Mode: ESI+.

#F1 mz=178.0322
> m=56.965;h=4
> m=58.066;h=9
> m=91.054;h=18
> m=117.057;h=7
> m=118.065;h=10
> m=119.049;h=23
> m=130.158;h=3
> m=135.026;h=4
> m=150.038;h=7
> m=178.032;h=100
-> Ion formula probably C9H8NOS+. (p = 0.88). Eluted at 2.5 min.
Assigned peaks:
- 91.054 = C7H7+ (loss of C2HNOS)
- 117.057 = C8H7N+•
- 118.065 = C8H8N+ (loss of COS)
- 119.049 = C8H7O+ (loss of CHNS)
- 135.026 = C8H7S+ (loss of HNCO)
- 150.038 = C8H8NS+ (loss of CO)
- 178.032 = precursor

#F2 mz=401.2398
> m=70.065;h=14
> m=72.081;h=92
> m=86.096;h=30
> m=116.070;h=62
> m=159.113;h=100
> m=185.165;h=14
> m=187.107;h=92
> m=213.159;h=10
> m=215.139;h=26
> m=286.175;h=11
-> Likely formula C18H32N4O6 ([M+H]+, ion C18H33N4O6+). (p = 0.98). Eluted at 2.3 min.
Assigned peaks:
- 70.065 = C4H8N+
- 72.081 = C4H10N+
- 86.096 = C5H12N+
- 116.070 = C5H10NO2+
- 159.113 = C7H15N2O2+
- 185.165 = C10H21N2O+
- 187.107 = C8H15N2O3+
- 213.159 = C11H21N2O2+
- 215.139 = C10H19N2O3+
- 286.175 = C13H24N3O4+

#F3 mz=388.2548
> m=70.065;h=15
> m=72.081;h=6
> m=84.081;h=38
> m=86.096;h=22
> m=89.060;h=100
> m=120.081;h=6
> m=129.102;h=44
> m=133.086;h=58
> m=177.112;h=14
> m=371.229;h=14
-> Composition C16H38NO9+; not identified further. Likely class: Organooxygen compounds. (p = 0.99). Eluted at 2.5 min.
Assigned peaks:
- 89.060 = C4H9O2+
- 133.086 = C6H13O3+
- 177.112 = C8H17O4+

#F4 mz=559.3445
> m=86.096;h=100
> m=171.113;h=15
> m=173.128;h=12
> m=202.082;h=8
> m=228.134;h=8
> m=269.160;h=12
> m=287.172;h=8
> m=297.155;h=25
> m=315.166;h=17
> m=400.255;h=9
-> Likely formula C25H46N6O8 ([M+H]+, ion C25H47N6O8+). Likely class: Carboxylic acids and derivatives. (p = 0.99). Eluted at 3.1 min.
Assigned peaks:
- 86.096 = C5H12N+
- 171.113 = C8H15N2O2+
- 173.128 = C8H17N2O2+
- 202.082 = C7H12N3O4+
- 228.134 = C10H18N3O3+
- 269.160 = C12H21N4O3+
- 315.166 = C13H23N4O5+
- 400.255 = C18H34N5O5+

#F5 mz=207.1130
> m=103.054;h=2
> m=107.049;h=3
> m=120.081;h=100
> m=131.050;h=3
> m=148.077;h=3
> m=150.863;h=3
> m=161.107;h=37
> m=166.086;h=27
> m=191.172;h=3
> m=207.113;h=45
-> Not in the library, but it fragments like N-acetylphenylalanine (CC(=O)NC(Cc1ccccc1)C(=O)O) offset by -0.9840 = +HN -O. That gives C11H14N2O2 ([M+H]+). Likely change: O replaced by NH (such as acid to amide). The scaffold is a hypothesis. Eluted at 1.1 min.
Assigned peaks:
- 103.054 = C8H7+
- 107.049 = C7H7O+
- 120.081 = C8H10N+ (loss of C3H5NO2)
- 131.050 = C9H7O+ (loss of C2H8N2O)
- 161.107 = C10H13N2+ (loss of CH2O2)
- 166.086 = C9H12NO2+ (loss of C2H3N)
- 207.113 = precursor

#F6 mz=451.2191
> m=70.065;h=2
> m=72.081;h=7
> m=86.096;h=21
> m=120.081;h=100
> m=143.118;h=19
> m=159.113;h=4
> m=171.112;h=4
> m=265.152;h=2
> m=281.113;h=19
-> Likely formula C21H30N4O7 ([M+H]+, ion C21H31N4O7+). Likely class: Polypeptides. (p = 0.99). Eluted at 3.0 min.
Assigned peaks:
- 72.081 = C4H10N+
- 86.096 = C5H12N+
- 120.081 = C8H10N+
- 143.118 = C7H15N2O+
- 159.113 = C7H15N2O2+
- 171.112 = C8H15N2O2+
- 281.113 = C13H17N2O5+

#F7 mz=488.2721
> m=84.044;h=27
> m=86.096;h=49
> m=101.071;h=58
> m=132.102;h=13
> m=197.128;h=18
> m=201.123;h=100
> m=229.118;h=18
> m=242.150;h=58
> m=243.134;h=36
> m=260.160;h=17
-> Likely formula C21H37N5O8 ([M+H]+, ion C21H38N5O8+). (p = 0.97). Eluted at 2.9 min.
Assigned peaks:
- 84.044 = C4H6NO+
- 86.096 = C5H12N+
- 101.071 = C4H9N2O+
- 132.102 = C6H14NO2+
- 197.128 = C10H17N2O2+
- 201.123 = C9H17N2O3+
- 229.118 = C10H17N2O4+
- 242.150 = C11H20N3O3+
- 243.134 = C11H19N2O4+
- 260.160 = C11H22N3O4+

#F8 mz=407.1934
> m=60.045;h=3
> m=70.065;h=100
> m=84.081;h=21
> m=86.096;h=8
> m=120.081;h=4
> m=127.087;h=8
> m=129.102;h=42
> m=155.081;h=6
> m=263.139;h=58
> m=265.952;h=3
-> Likely formula C19H26N4O6 ([M+H]+, ion C19H27N4O6+). Likely class: Polypeptides. (p = 0.99). Eluted at 2.4 min.
Ranked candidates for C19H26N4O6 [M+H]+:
- 0.15 NC(CO)C(=O)NCC(=O)N1CCCC1C(=O)NC(Cc1ccccc1)C(=O)O (in silico)
- 0.85 none of these
Assigned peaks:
- 70.065 = C4H8N+
- 84.081 = C5H10N+
- 86.096 = C5H12N+
- 120.081 = C8H10N+
- 127.087 = C6H11N2O+
- 129.102 = C6H13N2O+
- 155.081 = C7H11N2O2+
- 263.139 = C14H19N2O3+

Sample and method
Source given for the study: environmental samples
MS platform: Q Exactive
Study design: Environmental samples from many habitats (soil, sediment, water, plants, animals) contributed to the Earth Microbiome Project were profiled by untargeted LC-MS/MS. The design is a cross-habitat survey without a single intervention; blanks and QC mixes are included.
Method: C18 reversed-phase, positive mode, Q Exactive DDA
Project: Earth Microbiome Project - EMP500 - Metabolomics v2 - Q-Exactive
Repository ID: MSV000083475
